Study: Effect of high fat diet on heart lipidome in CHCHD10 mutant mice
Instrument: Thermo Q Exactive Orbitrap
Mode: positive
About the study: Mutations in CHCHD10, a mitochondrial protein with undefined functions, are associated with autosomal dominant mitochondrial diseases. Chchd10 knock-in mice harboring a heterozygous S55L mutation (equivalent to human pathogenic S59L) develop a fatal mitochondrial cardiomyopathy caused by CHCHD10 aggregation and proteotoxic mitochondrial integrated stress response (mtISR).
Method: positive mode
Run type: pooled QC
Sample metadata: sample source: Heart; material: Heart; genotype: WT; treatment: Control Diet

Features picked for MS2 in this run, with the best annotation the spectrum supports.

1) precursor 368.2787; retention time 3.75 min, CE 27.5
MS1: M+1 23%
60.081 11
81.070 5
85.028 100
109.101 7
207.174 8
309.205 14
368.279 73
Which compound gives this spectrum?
CAR 14:2, C21H37NO4, [M+H]+; acylcarnitine by its class-specific fragments. Double-bond position and branching are not determined.
Fragment ions: 60.081 C3H10N+ | 81.070 C6H9+ | 85.028 C4H5O2+ | 109.101 C8H13+ | 207.174 C14H23O+ | 309.205 C18H29O4+ | 368.279 C21H38NO4+ (precursor)

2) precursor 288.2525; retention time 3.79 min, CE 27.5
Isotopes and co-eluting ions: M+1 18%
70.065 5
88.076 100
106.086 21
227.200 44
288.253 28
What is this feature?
Lauryl diethanolamide, CCCCCCCCCCCC(=O)N(CCO)CCO or a close isomer (C16H33NO3, [M+H]+). Class: Fatty Acyls.
Fragment ions: 70.065 C4H8N+ | 88.076 C4H10NO+ | 106.086 C4H12NO2+ | 227.200 C14H27O2+ | 288.253 C16H34NO3+ (precursor)

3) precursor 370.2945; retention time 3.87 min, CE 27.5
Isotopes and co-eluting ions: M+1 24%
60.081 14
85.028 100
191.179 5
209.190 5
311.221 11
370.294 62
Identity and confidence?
Fragments are those of a acylcarnitine. Mass fits CAR 14:1, C21H39NO4, as [M+H]+.
Fragment ions: 60.081 C3H10N+ | 85.028 C4H5O2+ | 191.179 C14H23+ | 209.190 C14H25O+ | 311.221 C18H31O4+ | 370.294 C21H40NO4+ (precursor)

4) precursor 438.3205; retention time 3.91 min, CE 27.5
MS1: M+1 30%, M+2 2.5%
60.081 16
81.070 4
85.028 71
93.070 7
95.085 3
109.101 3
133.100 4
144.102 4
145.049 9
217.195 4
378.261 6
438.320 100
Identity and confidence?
Lipid: CAR 18:3;O (C25H43NO5, [M+H]+).
Fragment ions: 60.081 C3H10N+ | 81.070 C6H9+ | 85.028 C4H5O2+ | 93.070 C7H9+ | 95.085 C7H11+ | 109.101 C8H13+ | 133.100 C10H13+ | 144.102 C7H14NO2+ | 145.049 C6H9O4+ | 217.195 C16H25+ | 438.320 C25H44NO5+ (precursor)

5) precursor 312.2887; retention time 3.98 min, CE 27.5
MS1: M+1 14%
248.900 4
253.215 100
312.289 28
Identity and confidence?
The ion is C19H38NO2+.
Fragment ions: 253.215 C16H29O2+ | 312.289 C19H38NO2+ (precursor)

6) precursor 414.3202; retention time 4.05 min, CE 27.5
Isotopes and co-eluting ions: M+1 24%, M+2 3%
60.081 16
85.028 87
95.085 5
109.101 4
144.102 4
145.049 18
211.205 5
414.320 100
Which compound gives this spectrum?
acylcarnitine; CAR 16:1;O; C23H43NO5; [M+H]+.
Fragment ions: 60.081 C3H10N+ | 85.028 C4H5O2+ | 95.085 C7H11+ | 109.101 C8H13+ | 144.102 C7H14NO2+ | 145.049 C6H9O4+ | 211.205 C14H27O+ | 414.320 C23H44NO5+ (precursor)

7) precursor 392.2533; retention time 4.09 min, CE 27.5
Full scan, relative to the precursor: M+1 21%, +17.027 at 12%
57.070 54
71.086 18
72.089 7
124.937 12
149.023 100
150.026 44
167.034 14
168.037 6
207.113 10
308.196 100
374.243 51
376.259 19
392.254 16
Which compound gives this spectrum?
Ion C21H34N3O4+, likely [M+H]+ of C21H33N3O4; structure open.
Ranked candidates for C21H33N3O4 [M+H]+: CC(C)(C)C(=O)Nc1cc(NC(=O)C(C)(C)C)c(O)c(NC(=O)C(C)(C)C)c1 (in silico) 0.19 | none of these 0.81
Fragment ions: 57.070 C4H9+ | 71.086 C5H11+ | 149.023 C8H5O3+ | 167.034 C8H7O4+ | 207.113 C11H15N2O2+ | 308.196 C16H26N3O3+ | 374.243 C21H32N3O3+ | 392.254 C21H34N3O4+ (precursor)

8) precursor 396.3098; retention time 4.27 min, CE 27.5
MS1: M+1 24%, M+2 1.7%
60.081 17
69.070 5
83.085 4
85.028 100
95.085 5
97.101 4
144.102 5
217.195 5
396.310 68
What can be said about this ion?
The ion is C23H42NO4+.
Fragment ions: 60.081 C3H10N+ | 69.070 C5H9+ | 83.085 C6H11+ | 85.028 C4H5O2+ | 95.085 C7H11+ | 97.101 C7H13+ | 144.102 C7H14NO2+ | 217.195 C16H25+ | 396.310 C23H42NO4+ (precursor)
